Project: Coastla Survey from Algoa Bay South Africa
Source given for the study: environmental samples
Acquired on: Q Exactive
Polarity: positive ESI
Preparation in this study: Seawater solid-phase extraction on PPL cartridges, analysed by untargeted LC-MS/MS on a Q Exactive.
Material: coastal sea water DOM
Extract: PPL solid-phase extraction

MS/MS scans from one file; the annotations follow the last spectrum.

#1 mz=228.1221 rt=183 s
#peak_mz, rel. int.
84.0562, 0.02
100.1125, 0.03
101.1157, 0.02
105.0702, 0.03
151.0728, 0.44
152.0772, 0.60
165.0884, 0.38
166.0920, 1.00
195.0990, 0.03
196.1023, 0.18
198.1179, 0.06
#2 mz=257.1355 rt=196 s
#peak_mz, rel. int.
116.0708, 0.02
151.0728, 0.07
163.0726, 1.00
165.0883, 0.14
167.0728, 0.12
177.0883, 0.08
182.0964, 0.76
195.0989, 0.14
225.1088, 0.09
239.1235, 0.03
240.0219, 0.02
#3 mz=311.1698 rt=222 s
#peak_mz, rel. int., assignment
87.0446, 0.13, C4H7O2+
89.0602, 0.33, C4H9O2+
103.0394, 0.70, C4H7O3+
103.0757, 1.00, C5H11O2+
117.0548, 0.96, C5H9O3+
121.0862, 0.02, 
131.0703, 0.04, 
133.0860, 0.14, C6H13O3+
147.0652, 0.03, C6H11O4+
147.1015, 0.18, C7H15O3+
161.0809, 0.04, C7H13O4+
177.1122, 0.03, C8H17O4+
209.1164, 0.03, 
249.1068, 0.11, 
#4 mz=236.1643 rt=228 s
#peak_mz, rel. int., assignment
84.0813, 0.02, 
86.0971, 0.02, C5H12N+
87.1002, 0.02, 
91.0547, 0.56, C7H7+
101.0601, 0.48, C5H9O2+
102.0553, 0.02, 
113.0599, 0.01, 
115.0757, 0.03, C6H11O2+
120.0810, 0.02, 
136.1120, 0.01, 
138.0550, 0.01, 
144.1019, 0.14, C7H14NO2+ loss of C7H8
148.0755, 0.05, C9H10NO+ loss of C5H12O
162.0909, 0.01, 
166.0860, 0.02, C9H12NO2+ loss of C5H10
176.0699, 0.02, 
176.1058, 0.02, 
180.1016, 0.02, 
190.0851, 0.03, 
190.1224, 0.03, C12H16NO+ loss of C2H6O
201.0656, 0.03, 
204.1018, 0.03, 
204.1210, 0.01, 
218.0808, 0.05, 
218.1168, 0.06, 
218.1522, 0.03, 
236.1644, 1.00, precursor
#5 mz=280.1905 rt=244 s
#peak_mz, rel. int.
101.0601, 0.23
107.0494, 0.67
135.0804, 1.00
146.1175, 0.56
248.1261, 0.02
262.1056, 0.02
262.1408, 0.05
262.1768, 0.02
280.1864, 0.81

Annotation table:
1 (228.1221): Unassigned.
2 (257.1355): Not annotated.
3 (311.1698): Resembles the [M+H]+ spectrum of 2,5,8,11,14-Pentaoxahexadecan-16-ol (COCCOCCOCCOCCOCCO, m/z 253.1646); the precursor differs by +C2H2O2. That gives C13H26O8 ([M+H]+).
4 (236.1643): Composition C14H22NO2+; not identified further.
Ranked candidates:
benzyl-(4-methoxy-4-oxobutyl)-dimethylazanium, COC(=O)CCC[N+](C)(C)Cc1ccccc1 as [M]+: 24%
5-(1-phenylpropan-2-ylamino)pentanoic acid, CC(Cc1ccccc1)NCCCCC(=O)O as [M+H]+: 5%
none of these: 71%
5 (280.1905): Unknown.
